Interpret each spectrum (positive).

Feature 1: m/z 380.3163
80.0577; 2.4
80.9462; 3.5
85.1013; 3.0
90.0612; 4.1
100.0752; 100.0 <C5H10NO+>
118.0865; 7.1 <C5H12NO2+>
123.1023; 4.1
131.1205; 3.6
133.0892; 2.9
135.0058; 4.3
161.1138; 3.1
171.1111; 2.4
177.0037; 2.1
215.0728; 2.9
234.0480; 2.8
265.2663; 2.3
278.1434; 2.9
290.9653; 2.8
313.2111; 2.5
319.1398; 6.0
320.1604; 2.5
321.2409; 2.4
337.1950; 3.9
339.2296; 3.1
341.1053; 2.4
343.2291; 8.7
344.2151; 2.4
344.2492; 4.2
355.0456; 4.3
357.2549; 2.4
363.3098; 2.3
373.2325; 2.2
375.2549; 2.1
375.9615; 2.1
378.3261; 2.9
380.3181; 28.0 <precursor>
Ion formula C23H42NO3+; adduct and structure open. Estimated probability 0.97. Eluted at 6.6 min.

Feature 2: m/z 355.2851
81.0693; 17.1 <C6H9+>
83.0853; 10.3 <C6H11+>
85.0659; 3.2
93.0656; 2.8
95.0851; 16.3 <C7H11+>
97.0649; 3.2 <C6H9O+>
97.1011; 9.1 <C7H13+>
109.1012; 16.8 <C8H13+>
111.0793; 2.9
111.1188; 4.1
121.0999; 8.3
123.1163; 12.0 <C9H15+>
127.1109; 2.9
133.1004; 10.7 <C10H13+>
135.1154; 9.2
137.1289; 4.6
141.1286; 5.1
147.1145; 13.7
149.1321; 9.9 <C11H17+>
151.1477; 7.3 <C11H19+>
153.1263; 2.8
161.1347; 7.1
163.1485; 7.4 <C12H19+>
165.1644; 9.9 <C12H21+>
179.1744; 11.5
189.1622; 6.4
207.1761; 3.4
245.2272; 54.7 <C18H29+>
246.2262; 12.7
263.2364; 100.0 <C18H31O+ (C3H8O3 lost)>
264.2411; 11.9
337.2744; 50.8 <C21H37O3+ (H2O lost)>
338.2448; 4.0
338.2780; 7.2
339.2791; 2.9
355.2818; 31.4 <precursor>
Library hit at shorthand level: MG 18:2 | C21H38O4 | [M+H]+. Compound class: monoacylglycerol. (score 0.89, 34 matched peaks). Eluted at 6.7 min.

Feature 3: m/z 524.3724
80.9488; 6.1
104.1060; 17.0
111.1120; 5.8
114.0919; 6.3 <C6H12NO+>
121.0753; 6.1
151.1418; 10.2
163.1002; 9.0
177.1136; 5.6
184.0499; 6.8
184.0739; 100.0 <C5H15NO4P+>
201.0857; 6.8
260.0488; 6.6
262.9186; 7.8
273.1577; 7.0
295.0693; 5.6
327.2065; 16.7
337.2184; 6.6
341.3020; 14.8
342.3070; 6.6
343.1990; 9.0
353.2924; 8.0
374.9797; 6.6
393.6584; 7.5
421.2750; 12.6
426.8038; 9.7
429.1396; 8.5
434.3652; 7.3
471.3961; 5.6
474.3231; 6.3
481.0289; 8.0
500.5146; 6.8
509.3008; 10.4
509.4048; 12.1
517.7997; 7.0
522.3563; 30.1
524.3725; 33.5 <precursor>
Level 3: LPC 18:0 | C26H54NO7P | [M+H]+. Eluted at 6.7 min.

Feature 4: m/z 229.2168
75.0426; 1.1
81.0692; 3.9 <C6H9+>
83.0486; 2.3 <C5H7O+>
83.0857; 5.5 <C6H11+>
85.1007; 13.5 <C6H13+>
86.1039; 1.1
87.0433; 1.4 <C4H7O2+>
89.0589; 17.7
90.0643; 1.3
95.0840; 3.7
97.0643; 2.3 <C6H9O+>
97.0999; 4.5
101.0592; 3.7 <C5H9O2+>
103.0748; 15.6 <C5H11O2+>
104.0785; 1.0
109.1016; 2.0 <C8H13+>
111.0776; 1.2
111.1171; 1.3 <C8H15+>
117.0909; 4.7 <C6H13O2+>
118.0953; 1.5
121.0852; 1.7
121.1004; 2.3 <C9H13+>
125.0966; 1.7 <C8H13O+>
125.1338; 1.4
126.0990; 1.0
131.1058; 3.9
135.1156; 1.5
139.1120; 2.5
145.1239; 1.6
153.1290; 1.6
159.1384; 3.6 <C9H19O2+ (C5H10 lost)>
173.1541; 2.1 <C10H21O2+ (C4H8 lost)>
187.1693; 1.5 <C11H23O2+ (C3H6 lost)>
191.1769; 2.3
209.1913; 1.0
229.2166; 100.0 <precursor>
C14H29O2+; most likely C14H28O2 as [M+H]+. No structure assigned. Likely class: Fatty Acyls. Estimated probability 0.97. Eluted at 6.8 min.
Ranked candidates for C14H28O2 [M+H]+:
- 0.08 Ethyl dodecanoate, CCCCCCCCCCCC(=O)OCC
- 0.07 Myristic acid, CCCCCCCCCCCCCC(=O)O
- 0.85 not listed

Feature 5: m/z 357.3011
81.0676; 6.6
83.0855; 7.4 <C6H11+>
85.1007; 3.0 <C6H13+>
93.0725; 5.1
95.0852; 15.3 <C7H11+>
97.0647; 6.8 <C6H9O+>
97.1015; 11.0 <C7H13+>
109.1014; 11.8 <C8H13+>
111.0820; 4.0
111.1179; 6.0 <C8H15+>
121.1007; 21.8 <C9H13+>
123.1181; 10.8
124.1202; 3.7
125.0987; 5.2
135.1167; 13.5 <C10H15+>
137.1353; 3.1
139.1133; 4.4
149.1312; 18.3
151.1453; 5.2
163.1530; 3.6
165.1620; 2.8
167.1415; 3.1
169.1603; 2.9
177.1666; 2.9
191.1832; 6.4
195.1730; 4.6
199.1660; 2.7
247.2434; 28.1
248.2489; 4.2
265.2130; 3.4
265.2527; 100.0 <C18H33O+ (C3H8O3 lost)>
266.2530; 13.1
283.2649; 10.6
339.2909; 67.3 <C21H39O3+ (H2O lost)>
340.2887; 11.8
357.3000; 8.0 <precursor>
MG 18:1, C21H40O4, [M+H]+ (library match). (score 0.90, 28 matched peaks). Eluted at 7.1 min.

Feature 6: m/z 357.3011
75.0435; 3.4 <C3H7O2+>
81.0693; 9.6 <C6H9+>
83.0833; 10.5
93.0688; 7.1
95.0839; 16.8
97.1009; 21.5 <C7H13+>
101.0630; 4.6
107.0835; 3.4
109.1040; 7.1
111.1169; 10.7 <C8H15+>
113.0993; 4.2
121.1005; 24.1 <C9H13+>
123.1198; 7.4
135.1167; 18.7 <C10H15+>
139.1141; 3.8
149.1332; 12.5 <C11H17+>
150.1362; 4.1
151.1465; 4.0
153.1275; 6.9 <C10H17O+>
163.1470; 4.6
165.1681; 8.5
171.1416; 3.9
177.1682; 4.5
179.1823; 5.5
195.1741; 5.0 <C13H23O+>
199.1683; 5.6
205.1984; 3.9
247.2447; 42.6
248.2425; 8.0
265.2535; 100.0 <C18H33O+ (C3H8O3 lost)>
266.2574; 20.5
283.2613; 8.2
321.2937; 3.7
339.2885; 70.1 <C21H39O3+ (H2O lost)>
340.2960; 18.8
357.3009; 19.9 <precursor>
Lipid MG 18:1 (C21H40O4, [M+H]+), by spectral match. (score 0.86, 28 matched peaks). Eluted at 7.1 min.

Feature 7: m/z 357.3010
75.0433; 2.4 <C3H7O2+>
81.0689; 10.9
83.0844; 7.7
85.0650; 1.9 <C5H9O+>
93.0718; 2.4
95.0851; 10.2 <C7H11+>
97.0650; 4.4 <C6H9O+>
97.1005; 7.6 <C7H13+>
99.0803; 2.4 <C6H11O+>
107.0844; 4.7
109.1002; 6.3
111.0788; 3.2
111.1151; 4.3
121.1015; 14.7 <C9H13+>
122.1037; 3.1
123.1171; 5.1 <C9H15+>
125.1330; 3.1 <C9H17+>
135.1168; 21.5 <C10H15+>
136.1187; 2.0
149.1316; 9.7
151.1473; 3.6
153.1280; 2.0 <C10H17O+>
163.1484; 6.3 <C12H19+>
165.1636; 5.7 <C12H21+>
167.1433; 1.9 <C11H19O+>
177.1663; 2.4
191.1799; 2.1 <C14H23+>
247.2427; 33.5 <C18H31+>
248.2458; 7.7
265.2529; 100.0 <C18H33O+ (C3H8O3 lost)>
266.2556; 15.9
267.2597; 2.2
283.2642; 10.4 <C18H35O2+ (C3H6O2 lost)>
339.2899; 61.0 <C21H39O3+ (H2O lost)>
340.2939; 9.6
357.3037; 12.0 <precursor>
Lipid MG 18:1 (C21H40O4, [M+H]+), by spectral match. The chain is known only by its carbons and double bonds. Class: monoacylglycerol. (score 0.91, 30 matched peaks). Eluted at 7.2 min.

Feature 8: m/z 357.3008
79.0562; 1.9
81.0685; 9.6
83.0849; 7.5 <C6H11+>
93.0697; 2.3 <C7H9+>
95.0845; 9.4
97.0649; 3.1 <C6H9O+>
97.1004; 7.7 <C7H13+>
107.0847; 5.9 <C8H11+>
109.0994; 4.6
111.0804; 4.0 <C7H11O+>
111.1166; 3.1 <C8H15+>
121.1007; 14.5 <C9H13+>
123.1168; 7.3 <C9H15+>
135.1176; 12.5 <C10H15+>
137.1338; 2.3
143.1454; 1.7
149.1332; 6.2 <C11H17+>
151.1475; 7.1 <C11H19+>
153.1261; 1.9
163.1467; 3.1
165.1669; 3.9
167.1425; 2.7 <C11H19O+>
191.1775; 1.7
213.1870; 1.7
247.2424; 33.9 <C18H31+>
248.2450; 6.9
265.2019; 2.2
265.2528; 100.0 <C18H33O+ (C3H8O3 lost)>
266.2571; 21.9
267.2584; 2.3
283.2677; 5.1
339.2497; 3.8
339.2887; 42.3 <C21H39O3+ (H2O lost)>
340.2960; 10.2
341.2992; 1.8
357.3021; 17.1 <precursor>
MG 18:1, C21H40O4, [M+H]+ (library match). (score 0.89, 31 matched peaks). Eluted at 7.2 min.

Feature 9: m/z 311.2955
81.0685; 19.5
83.0844; 21.4
85.1014; 8.9 <C6H13+>
93.0695; 9.6 <C7H9+>
95.0863; 25.6 <C7H11+>
97.0644; 7.3 <C6H9O+>
97.0994; 24.5
107.0848; 10.3 <C8H11+>
109.1001; 14.0
111.0789; 9.4
111.1163; 11.6 <C8H15+>
121.1005; 24.9 <C9H13+>
123.1159; 8.3
125.0964; 9.6 <C8H13O+>
125.1329; 14.5 <C9H17+>
129.0931; 6.8
135.1173; 29.1 <C10H15+>
137.1327; 12.2 <C10H17+>
139.1094; 11.0
143.1069; 6.2 <C8H15O2+>
149.1323; 23.2 <C11H17+>
150.1363; 4.5
151.1488; 4.6 <C11H19+>
153.1238; 6.4
163.1481; 16.3 <C12H19+>
177.1629; 10.1
181.1596; 7.4 <C12H21O+>
191.1790; 8.3
209.1920; 5.4
213.1818; 4.1
247.2431; 83.3 <C18H31+ (C2H8O2 lost)>
248.2464; 21.4
255.2333; 4.3 <C16H31O2+ (C4H8 lost)>
265.2531; 100.0 <C18H33O+ (C2H6O lost)>
266.2582; 17.5
311.2957; 90.2 <precursor>
C20H39O2+; most likely C20H38O2 as [M+H]+. No structure assigned. Likely class: Fatty Acyls. Estimated probability 0.98. Eluted at 7.5 min.

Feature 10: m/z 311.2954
81.0694; 12.8 <C6H9+>
83.0855; 17.0 <C6H11+>
85.0996; 7.9
93.0689; 6.5
95.0849; 17.2 <C7H11+>
97.0630; 8.8
97.1013; 20.3 <C7H13+>
107.0858; 10.0 <C8H11+>
109.1000; 9.5
111.0800; 11.5 <C7H11O+>
111.1164; 18.8 <C8H15+>
121.1012; 16.7 <C9H13+>
123.1161; 6.5 <C9H15+>
125.0969; 6.8 <C8H13O+>
125.1328; 14.2 <C9H17+>
135.1168; 22.7 <C10H15+>
137.1339; 9.9
139.1122; 12.1 <C9H15O+>
143.1080; 4.4
149.1318; 17.2 <C11H17+>
151.1493; 10.1
153.1273; 7.1 <C10H17O+>
153.1606; 4.4
157.1217; 5.0 <C9H17O2+>
163.1472; 11.9
177.1622; 4.6
181.1608; 6.9
185.1527; 4.9
191.1831; 6.2
195.1745; 6.8 <C13H23O+>
247.2424; 72.3 <C18H31+ (C2H8O2 lost)>
248.2457; 12.0
265.2521; 95.5 <C18H33O+ (C2H6O lost)>
266.2576; 16.0
270.2789; 5.6
311.2943; 100.0 <precursor>
C20H39O2+; most likely C20H38O2 as [M+H]+. No structure assigned. Likely class: Fatty Acyls. Estimated probability 0.98. Eluted at 7.5 min.

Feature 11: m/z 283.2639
83.0854; 28.7 <C6H11+>
85.1009; 22.3 <C6H13+>
95.0849; 19.3 <C7H11+>
97.0638; 15.3
97.1005; 28.6 <C7H13+>
107.0860; 11.9 <C8H11+>
109.1005; 14.7 <C8H13+>
111.0810; 21.3 <C7H11O+>
111.1170; 18.1 <C8H15+>
115.0768; 11.8
121.1006; 22.3 <C9H13+>
123.1166; 11.8 <C9H15+>
125.0965; 21.7 <C8H13O+>
129.0904; 14.7 <C7H13O2+>
135.1166; 25.8 <C10H15+>
137.1326; 13.0 <C10H17+>
139.1120; 23.2 <C9H15O+>
143.1068; 14.0 <C8H15O2+>
149.1333; 25.6 <C11H17+>
153.1260; 18.5
163.1479; 21.7
167.1438; 24.6 <C11H19O+>
171.1396; 11.3
177.1658; 13.2
181.1597; 20.4 <C12H21O+>
185.1549; 15.7
191.1805; 10.2
195.1732; 18.3
199.1718; 11.1
205.1955; 13.3 <C15H25+ (C3H10O2 lost)>
209.1911; 15.4 <C14H25O+ (C4H10O lost)>
247.2419; 91.4 <C18H31+ (2 H2O lost)>
248.2470; 18.6
265.2536; 100.0 <C18H33O+ (H2O lost)>
266.2565; 27.4
283.2647; 13.6 <precursor>
Ion formula C18H35O2+; adduct and structure open. Estimated probability 1.00. Eluted at 7.6 min.

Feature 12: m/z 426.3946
84.9551; 6.3
85.0274; 14.8
96.0802; 7.6 <C6H10N+>
97.1042; 8.2
126.0494; 5.4
131.0715; 7.9
138.1245; 8.2
139.1261; 5.4
157.1020; 7.9 <C12H13+>
166.1230; 10.3 <C10H16NO+>
184.1331; 32.0 <C10H18NO2+>
185.1380; 7.3
207.1687; 7.6
236.2291; 7.3
240.2762; 10.3
242.2787; 38.4
244.2865; 16.6
247.1653; 5.1
260.1952; 7.3
296.2770; 5.7
324.3323; 8.2
363.0457; 8.8
371.1583; 11.2
378.8247; 6.0
380.3931; 10.3
386.2430; 5.4
403.2432; 6.9
408.3834; 100.0 <C26H50NO2+ (H2O lost)>
409.3367; 9.4
409.3859; 16.6
424.2836; 6.3
426.3991; 40.2 <precursor>
Ion formula C26H52NO3+; adduct and structure open. Estimated probability 0.99. Eluted at 7.7 min.

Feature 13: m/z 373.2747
119.0870; 4.2
122.0991; 3.3
133.1018; 3.4
139.0535; 3.8
145.0993; 8.0
147.1186; 7.8
157.0939; 4.3
159.1130; 4.5
168.0935; 4.6
169.0995; 4.2
171.1209; 4.2
173.1325; 3.6
187.1431; 4.3
195.1112; 4.2
199.1480; 10.8 <C15H19+>
213.1268; 3.7
227.1411; 7.3
227.1802; 7.0 <C17H23+>
239.1784; 14.1
240.1846; 3.8
245.1497; 5.5
247.1819; 3.6
254.2019; 17.4
255.2130; 3.9
268.2998; 3.9
273.1830; 5.1
275.2723; 3.8
278.3058; 5.9
301.2362; 4.5
319.2398; 5.1
336.9560; 4.8
337.2517; 10.4 <C24H33O+ (2 H2O lost)>
355.1882; 4.7
355.2649; 100.0 <C24H35O2+ (H2O lost)>
356.2656; 16.3
373.2692; 17.8
Ion formula C24H37O3+; adduct and structure open. Estimated probability 0.98. Eluted at 7.9 min.

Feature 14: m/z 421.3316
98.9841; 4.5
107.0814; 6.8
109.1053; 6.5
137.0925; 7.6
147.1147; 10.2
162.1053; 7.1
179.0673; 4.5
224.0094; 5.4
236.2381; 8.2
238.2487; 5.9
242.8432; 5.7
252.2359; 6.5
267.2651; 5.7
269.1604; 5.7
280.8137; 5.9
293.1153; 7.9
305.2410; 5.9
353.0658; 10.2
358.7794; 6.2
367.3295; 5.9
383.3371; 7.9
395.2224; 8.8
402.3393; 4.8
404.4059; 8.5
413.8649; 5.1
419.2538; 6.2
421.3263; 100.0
Unassigned. Eluted at 8.1 min.

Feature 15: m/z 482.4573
183.1760; 1.4
224.2376; 6.2 <C15H30N+>
236.2373; 63.0 <C16H30N+>
237.2431; 11.5
252.2675; 7.2
254.2491; 7.4 <C16H32NO+>
255.2519; 2.1
264.2690; 75.7 <C18H34N+>
265.2721; 20.7
266.2711; 1.0
282.2786; 11.4 <C18H36NO+>
283.2806; 2.2
434.4373; 2.7
435.4307; 1.1
446.4355; 13.2 <C30H56NO+ (2 H2O lost)>
447.4440; 5.0
464.4474; 100.0 <C30H58NO2+ (H2O lost)>
465.4498; 30.9
466.4551; 5.0
Cer 30:1;O2, C30H59NO3, [M+H]+; ceramide by its class-specific fragments. Sum composition; the individual chains are not resolved. Eluted at 8.7 min.

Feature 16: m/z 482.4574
121.1025; 1.1
200.2001; 2.3
211.2071; 1.1
224.2384; 4.2 <C15H30N+>
236.2379; 49.7 <C16H30N+>
237.2418; 8.8
252.2691; 8.3 <C17H34N+>
253.2711; 2.3
254.2484; 5.9 <C16H32NO+>
255.2511; 1.4
264.2688; 97.9 <C18H34N+>
265.2720; 19.6
266.2730; 1.9
282.2790; 12.7 <C18H36NO+>
283.2832; 2.5
434.4328; 2.4
435.4373; 1.1
446.4358; 12.6 <C30H56NO+ (2 H2O lost)>
447.4400; 4.0
464.3578; 1.2
464.4468; 100.0 <C30H58NO2+ (H2O lost)>
465.4503; 33.2
466.4521; 5.3
Fragments are those of a ceramide. Mass fits Cer 30:1;O2, C30H59NO3, as [M+H]+. Eluted at 8.7 min.

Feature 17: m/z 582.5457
82.0631; 1.2
95.0854; 2.0
109.1060; 1.1
237.2440; 1.1
252.2339; 1.3
252.2693; 13.8 <C17H34N+>
253.2683; 1.3
264.2688; 100.0 <C18H34N+>
265.2740; 19.3
266.2753; 2.6
282.2799; 18.2 <C18H36NO+>
283.2828; 3.5
467.4058; 1.1
516.5131; 2.3
517.5182; 1.7
528.5107; 2.6
529.5209; 2.1
546.5273; 11.4 <C36H68NO2+ (2 H2O lost)>
547.5255; 4.1
548.5353; 1.1
564.4348; 2.9
564.5342; 55.2 <C36H70NO3+ (H2O lost)>
565.5392; 22.0
566.5347; 3.7
582.5399; 1.1 <precursor>
C36H72NO4+; most likely C36H71NO4 as [M+H]+. No structure assigned. Likely class: Sphingolipids. Estimated probability 1.00. Eluted at 8.7 min.

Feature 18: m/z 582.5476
82.0653; 4.0
101.0932; 3.8
121.1015; 2.8
129.0607; 2.2
137.1336; 3.4
156.0885; 2.2
158.9495; 2.8
212.2034; 2.4
247.2417; 5.1 <C18H31+>
248.1273; 2.2
252.2684; 4.1 <C17H34N+>
264.1219; 2.7
264.2257; 4.3
264.2691; 100.0 <C18H34N+>
265.2711; 17.1
266.2920; 2.6
282.2129; 2.8
282.2791; 7.7 <C18H36NO+>
355.2662; 7.0
388.2535; 2.6
463.3813; 2.7
516.5120; 4.2 <C35H66NO+ (CH6O3 lost)>
516.5478; 3.0
528.5135; 5.6 <C36H66NO+ (3 H2O lost)>
546.5071; 4.0
546.5397; 3.6
547.5225; 2.8
548.5082; 3.0
562.5198; 2.9
564.4059; 2.7
564.4839; 12.1
564.5328; 67.5
564.5844; 3.3
565.5417; 27.4
566.5376; 5.3
567.5289; 2.4
C36H72NO4+; most likely C36H71NO4 as [M+H]+. No structure assigned. Likely class: Sphingolipids. Estimated probability 0.95. Eluted at 8.7 min.

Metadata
Source: Homo sapiens
Instrument: impact
Preparation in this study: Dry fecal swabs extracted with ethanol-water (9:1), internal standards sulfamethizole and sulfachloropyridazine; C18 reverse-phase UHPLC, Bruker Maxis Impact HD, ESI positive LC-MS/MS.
Time: day 6
Material: feces
Clinical group: healthy
Extract: ethanol-water (9:1)
Method: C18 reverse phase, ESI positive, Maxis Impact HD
Data set: Malawi Legume Study
Repository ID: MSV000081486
